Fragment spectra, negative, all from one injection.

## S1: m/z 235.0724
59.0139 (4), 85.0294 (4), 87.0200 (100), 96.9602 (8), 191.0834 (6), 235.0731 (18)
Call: C11H11N2O4-; most likely C11H12N2O4 as [M-H]-. No structure assigned. Likely class: Carboxylic acids and derivatives. Energy setting: 27.5.
Annotated peaks: 59.0139 = C2H3O2- | 85.0294 = C4H5O2- | 87.0200 = C2H3N2O2- | 191.0834 = C10H11N2O2- (CO2 lost) | 235.0731 = precursor
Possible structures for C11H12N2O4 [M-H]- (probability): NC(=O)C(=O)NC(Cc1ccccc1)C(=O)O (in silico), p=0.21 | O=C(O)C(Cc1ccccc1)N1C=C(O)ON1, p=0.05 | none of these, p=0.74

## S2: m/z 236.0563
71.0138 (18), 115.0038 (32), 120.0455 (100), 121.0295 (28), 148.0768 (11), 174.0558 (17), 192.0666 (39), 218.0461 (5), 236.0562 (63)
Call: The ion is C11H10NO5-. Energy setting: 27.5.
Annotated peaks: 71.0138 = C3H3O2- | 115.0038 = C4H3O4- | 120.0455 = C7H6NO- | 121.0295 = C7H5O2- | 148.0768 = C9H10NO- (C2O4 lost) | 174.0558 = C10H8NO2- (CH2O3 lost) | 192.0666 = C10H10NO3- (CO2 lost) | 218.0461 = C11H8NO4- (H2O lost) | 236.0562 = precursor

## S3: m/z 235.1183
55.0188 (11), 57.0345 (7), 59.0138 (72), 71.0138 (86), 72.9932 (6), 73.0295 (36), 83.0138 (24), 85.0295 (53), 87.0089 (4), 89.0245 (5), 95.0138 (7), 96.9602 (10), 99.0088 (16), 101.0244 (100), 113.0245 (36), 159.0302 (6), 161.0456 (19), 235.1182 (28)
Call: C10H19O6-; most likely C10H20O6 as [M-H]-. No structure assigned. Likely class: Organooxygen compounds. Energy setting: 27.5.
Annotated peaks: 55.0188 = C3H3O- | 57.0345 = C3H5O- | 59.0138 = C2H3O2- | 71.0138 = C3H3O2- | 72.9932 = C2HO3- | 73.0295 = C3H5O2- | 83.0138 = C4H3O2- | 85.0295 = C4H5O2- | 87.0089 = C3H3O3- | 89.0245 = C3H5O3- | 95.0138 = C5H3O2- | 99.0088 = C4H3O3- | 101.0244 = C4H5O3- | 113.0245 = C5H5O3- | 161.0456 = C6H9O5- (C4H10O lost) | 235.1182 = precursor
Possible structures for C10H20O6 [M-H]- (probability): 2-(hydroxymethyl)-6-(2-methylpropoxy)oxane-3,4,5-triol, CC(C)COC1OC(CO)C(O)C(O)C1O, p=0.08 | Butyl-a-glucopyranoside, CCCCOC1OC(CO)C(O)C(O)C1O, p=0.05 | 2,5-bis(hydroxymethyl)-2-(2-methylpropoxy)oxolane-3,4-diol, CC(C)COC1(CO)OC(CO)C(O)C1O, p=0.03 | none of these, p=0.84

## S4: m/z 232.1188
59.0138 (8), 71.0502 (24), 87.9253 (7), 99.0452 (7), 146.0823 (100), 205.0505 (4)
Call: C10H18NO5-; most likely C10H19NO5 as [M-H]-. No structure assigned. Likely class: Carboxylic acids and derivatives. Energy setting: 27.5.
Annotated peaks: 59.0138 = C2H3O2- | 71.0502 = C4H7O- | 99.0452 = C5H7O2- | 146.0823 = C6H12NO3- (C4H6O2 lost)
Possible structures for C10H19NO5 [M-H]- (probability): Methyl pantothenate, COC(=O)CCNC(=O)C(O)C(C)(C)CO, p=0.45 | CC(CNC(=O)C(O)C(C)(C)CO)C(=O)O, p=0.05 | Hopantenic acid, CC(C)(CO)C(O)C(=O)NCCCC(=O)O, p=0.04 | none of these, p=0.46

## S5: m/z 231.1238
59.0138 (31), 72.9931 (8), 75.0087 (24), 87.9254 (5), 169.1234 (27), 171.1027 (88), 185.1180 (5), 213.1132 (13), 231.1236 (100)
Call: The ion is C11H19O5-. Energy setting: 27.5.
Annotated peaks: 59.0138 = C2H3O2- | 72.9931 = C2HO3- | 75.0087 = C2H3O3- | 169.1234 = C10H17O2- (CH2O3 lost) | 171.1027 = C9H15O3- (C2H4O2 lost) | 185.1180 = C10H17O3- (CH2O2 lost) | 213.1132 = C11H17O4- (H2O lost) | 231.1236 = precursor

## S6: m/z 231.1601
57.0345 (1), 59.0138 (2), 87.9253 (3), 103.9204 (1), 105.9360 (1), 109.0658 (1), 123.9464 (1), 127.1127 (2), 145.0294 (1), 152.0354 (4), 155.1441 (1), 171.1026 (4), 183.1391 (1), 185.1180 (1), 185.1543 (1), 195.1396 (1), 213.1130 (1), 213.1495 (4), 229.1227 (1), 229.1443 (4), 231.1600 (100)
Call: The ion is C12H23O4-. Energy setting: 27.5.
Annotated peaks: 57.0345 = C3H5O- | 59.0138 = C2H3O2- | 109.0658 = C7H9O- | 127.1127 = C8H15O- | 155.1441 = C10H19O- (C2H4O3 lost) | 171.1026 = C9H15O3- (C3H8O lost) | 183.1391 = C11H19O2- (CH4O2 lost) | 185.1180 = C10H17O3- (C2H6O lost) | 185.1543 = C11H21O2- (CH2O2 lost) | 195.1396 = C12H19O2- (2 H2O lost) | 213.1495 = C12H21O3- (H2O lost) | 231.1600 = precursor

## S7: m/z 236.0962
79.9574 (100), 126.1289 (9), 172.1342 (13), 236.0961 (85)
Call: C9H18NO4S-; most likely C9H19NO4S as [M-H]-. No structure assigned. Energy setting: 27.5.
Annotated peaks: 126.1289 = C8H16N- | 172.1342 = C9H18NO2- (O2S lost) | 236.0961 = precursor
Possible structures for C9H19NO4S [M-H]- (probability): (dibutylamino)-oxomethanesulfonic acid, CCCCN(CCCC)C(=O)S(=O)(=O)O, p=0.11 | none of these, p=0.89

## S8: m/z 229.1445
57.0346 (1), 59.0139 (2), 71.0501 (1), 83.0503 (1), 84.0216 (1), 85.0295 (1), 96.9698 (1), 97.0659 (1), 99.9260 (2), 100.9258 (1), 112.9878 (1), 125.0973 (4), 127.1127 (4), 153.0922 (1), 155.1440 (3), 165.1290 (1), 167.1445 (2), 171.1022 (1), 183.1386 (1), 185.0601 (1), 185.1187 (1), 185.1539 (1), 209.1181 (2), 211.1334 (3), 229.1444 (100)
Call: The ion is C12H21O4-. Energy setting: 27.5.
Annotated peaks: 57.0346 = C3H5O- | 59.0139 = C2H3O2- | 71.0501 = C4H7O- | 83.0503 = C5H7O- | 85.0295 = C4H5O2- | 97.0659 = C6H9O- | 125.0973 = C8H13O- | 127.1127 = C8H15O- | 153.0922 = C9H13O2- (C3H8O2 lost) | 155.1440 = C10H19O- (C2H2O3 lost) | 165.1290 = C11H17O- (CH2O2 + H2O lost) | 167.1445 = C11H19O- (CH2O3 lost) | 171.1022 = C9H15O3- (C3H6O lost) | 183.1386 = C11H19O2- (CH2O2 lost) | 185.1187 = C10H17O3- (C2H4O lost) | 229.1444 = precursor

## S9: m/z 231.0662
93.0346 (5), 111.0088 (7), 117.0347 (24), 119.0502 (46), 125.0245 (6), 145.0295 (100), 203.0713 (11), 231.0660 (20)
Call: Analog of 4-hydroxy-6-(4-hydroxyphenyl)hexa-3,5-dien-2-one (CC(=O)C=C(O)C=Cc1ccc(O)cc1); mass difference +27.9949, +CO. Formula C13H12O4, [M-H]-. The formula is firmer than the structure. Energy setting: 27.5.
Annotated peaks: 93.0346 = C6H5O- | 111.0088 = C5H3O3- | 117.0347 = C8H5O- | 119.0502 = C8H7O- | 145.0295 = C9H5O2- (C4H6O2 lost) | 203.0713 = C12H11O3- (CO lost) | 231.0660 = precursor

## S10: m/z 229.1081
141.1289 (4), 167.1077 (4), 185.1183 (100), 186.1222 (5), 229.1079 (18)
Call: C11H17O5-; most likely C11H18O5 as [M-H]-. No structure assigned. Energy setting: 27.5.
Annotated peaks: 141.1289 = C9H17O- (C2O4 lost) | 167.1077 = C10H15O2- (CH2O3 lost) | 185.1183 = C10H17O3- (CO2 lost) | 229.1079 = precursor

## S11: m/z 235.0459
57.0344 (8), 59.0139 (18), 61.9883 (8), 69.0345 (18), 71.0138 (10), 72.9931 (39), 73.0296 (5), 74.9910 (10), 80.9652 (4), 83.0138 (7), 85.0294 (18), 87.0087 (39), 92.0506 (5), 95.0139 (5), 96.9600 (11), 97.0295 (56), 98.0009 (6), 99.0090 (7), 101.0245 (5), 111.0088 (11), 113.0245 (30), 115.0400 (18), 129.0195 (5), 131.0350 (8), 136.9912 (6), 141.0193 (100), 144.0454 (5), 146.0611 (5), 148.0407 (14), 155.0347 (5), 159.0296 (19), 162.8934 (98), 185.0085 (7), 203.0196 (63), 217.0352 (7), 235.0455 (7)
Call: C8H11O8-; most likely C8H12O8 as [M-H]-. No structure assigned. Energy setting: 27.5.
Annotated peaks: 57.0344 = C3H5O- | 59.0139 = C2H3O2- | 69.0345 = C4H5O- | 71.0138 = C3H3O2- | 72.9931 = C2HO3- | 73.0296 = C3H5O2- | 83.0138 = C4H3O2- | 85.0294 = C4H5O2- | 87.0087 = C3H3O3- | 95.0139 = C5H3O2- | 97.0295 = C5H5O2- | 99.0090 = C4H3O3- | 101.0245 = C4H5O3- | 111.0088 = C5H3O3- | 113.0245 = C5H5O3- | 115.0400 = C5H7O3- | 129.0195 = C5H5O4- | 131.0350 = C5H7O4- | 141.0193 = C6H5O4- (C2H6O4 lost) | 155.0347 = C7H7O4- (CH4O4 lost) | 159.0296 = C6H7O5- (C2H4O3 lost) | 203.0196 = C7H7O7- (CH4O lost) | 217.0352 = C8H9O7- (H2O lost) | 235.0455 = precursor

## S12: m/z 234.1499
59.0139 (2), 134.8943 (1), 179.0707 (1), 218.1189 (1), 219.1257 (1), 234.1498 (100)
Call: C14H20NO2-; most likely C14H21NO2 as [M-H]-. No structure assigned. Likely class: Benzene and substituted derivatives. Energy setting: 27.5.
Annotated peaks: 59.0139 = C2H3O2- | 218.1189 = C13H16NO2- (CH4 lost) | 234.1498 = precursor
Possible structures for C14H21NO2 [M-H]- (probability): 2,6-ditert-butyl-4-nitrosophenol, CC(C)(C)c1cc(N=O)cc(C(C)(C)C)c1O, p=0.20 | none of these, p=0.80

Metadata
Source given for the study: Begonia cucullata
Acquired on: Q Exactive
Data set: Reference metabolome of Begonia cucullata, several tissues, redundant spectra removed
